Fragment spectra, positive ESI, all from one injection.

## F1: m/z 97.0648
* 55.0184  4 = C3H3O+ (C3H6 lost)
* 55.0547  5 = C4H7+ (C2H2O lost)
* 55.9350  4
* 55.9459  13
* 56.9428  5
* 64.0858  1
* 66.9861  2
* 67.0548  3 = C5H7+ (CH2O lost)
* 69.0339  8 = C4H5O+ (C2H4 lost)
* 69.0703  13 = C5H9+ (CO lost)
* 71.9406  5
* 72.9375  9
* 79.0546  14 = C6H7+ (H2O lost)
* 90.9478  2
* 94.0790  2
* 95.0493  2
* 97.0650  100 = C6H9O+ precursor
ID: The ion is C6H9O+.
Structure candidates for C6H8O [M+H]+, most likely first: 48% 2-cyclohexen-1-one, O=C1C=CCCC1; 52% other

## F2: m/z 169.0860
* 56.9653  7
* 58.9239  3
* 69.0340  6 = C4H5O+
* 79.0545  4
* 81.0701  39 = C6H9+ (C3H4O3 lost)
* 84.9601  5
* 95.0496  4 = C6H7O+ (C3H6O2 lost)
* 95.0856  4 = C7H11+ (C2H2O3 lost)
* 99.0807  5 = C6H11O+ (C3H2O2 lost)
* 109.0650  100 = C7H9O+ (C2H4O2 lost)
* 111.0442  30 = C6H7O2+ (C3H6O lost)
* 116.9662  4
* 123.0806  54 = C8H11O+ (CH2O2 lost)
* 125.0189  10
* 127.0756  12 = C7H11O2+ (C2H2O lost)
* 130.9821  5
* 137.0191  4
* 151.0762  6 = C9H11O2+ (H2O lost)
* 155.0293  10
* 164.8259  3
* 169.0863  19 = C9H13O3+ precursor
ID: Likely formula C9H12O3 ([M+H]+, ion C9H13O3+).
Structure candidates for C9H12O3 [M+H]+, most likely first: 18% 3-methyl-2-(3-oxobutyl)-2H-furan-5-one, CC(=O)CCC1OC(=O)C=C1C; 14% 3,5-dimethyl-5-(2-oxopropyl)furan-2-one, CC(=O)CC1(C)C=C(C)C(=O)O1; 7% CC(=O)CCC1=C(C)COC1=O (in silico); 3% CC(=O)CC1OC(=O)C(C)=C1C (in silico); 58% other

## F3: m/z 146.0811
* 56.0500  2 = C3H6N+ (C3H6O3 lost)
* 57.0341  11 = C3H5O+ (C3H7NO2 lost)
* 68.0498  1 = C4H6N+ (C2H6O3 lost)
* 69.0340  1 = C4H5O+ (C2H7NO2 lost)
* 70.0655  1 = C4H8N+ (C2H4O3 lost)
* 71.0495  1 = C4H7O+ (C2H5NO2 lost)
* 72.0812  2 = C4H10N+ (C2H2O3 lost)
* 72.9375  4
* 82.0655  5 = C5H8N+ (CH2O2 + H2O lost)
* 83.9955  1
* 86.0602  5 = C4H8NO+ (C2H4O2 lost)
* 87.0442  1 = C4H7O2+ (C2H5NO lost)
* 90.9478  1
* 98.0602  2 = C5H8NO+ (CH4O2 lost)
* 100.0758  12 = C5H10NO+ (CH2O2 lost)
* 107.9274  1
* 113.9639  6
* 116.0708  7 = C5H10NO2+ (CH2O lost)
* 118.9675  2
* 128.0707  2 = C6H10NO2+ (H2O lost)
* 131.9742  3
* 146.0814  100 = C6H12NO3+ precursor
ID: The ion is C6H12NO3+.
Structure candidates for C6H11NO3 [M+H]+, most likely first: 23% OCC12COCN1COC2; 77% other

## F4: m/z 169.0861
* 69.0341  5 = C4H5O+
* 79.0545  4 = C6H7+ (C3H6O3 lost)
* 81.0702  45 = C6H9+ (C3H4O3 lost)
* 87.0766  3
* 95.0857  7 = C7H11+ (C2H2O3 lost)
* 109.0650  100 = C7H9O+ (C2H4O2 lost)
* 109.1014  5
* 111.0442  19 = C6H7O2+ (C3H6O lost)
* 116.9665  8
* 123.0806  58 = C8H11O+ (CH2O2 lost)
* 123.1171  4
* 125.0192  17
* 126.0459  3
* 127.0755  11 = C7H11O2+ (C2H2O lost)
* 137.0193  5
* 141.0911  4
* 144.1081  4
* 151.0756  8 = C9H11O2+ (H2O lost)
* 155.0298  17
* 159.9846  4
* 167.1842  4
* 169.0860  25 = C9H13O3+ precursor
ID: Likely formula C9H12O3 ([M+H]+, ion C9H13O3+).
Structure candidates for C9H12O3 [M+H]+, most likely first: 18% 3-methyl-2-(3-oxobutyl)-2H-furan-5-one, CC(=O)CCC1OC(=O)C=C1C; 14% 3,5-dimethyl-5-(2-oxopropyl)furan-2-one, CC(=O)CC1(C)C=C(C)C(=O)O1; 7% CC(=O)CCC1=C(C)COC1=O (in silico); 3% CC(=O)CC1OC(=O)C(C)=C1C (in silico); 58% other

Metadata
Mass spectrometer: Q Exactive
Preparation in this study: Chemical standards in plate wells, 5 uL injection, Q Exactive, positive mode data-dependent MS/MS with an Xcalibur instrument method.
Method: Q Exactive, positive mode
Material: chemical standard
Run type: standard
Title: MSMS-Chooser Methods - Q Exactive
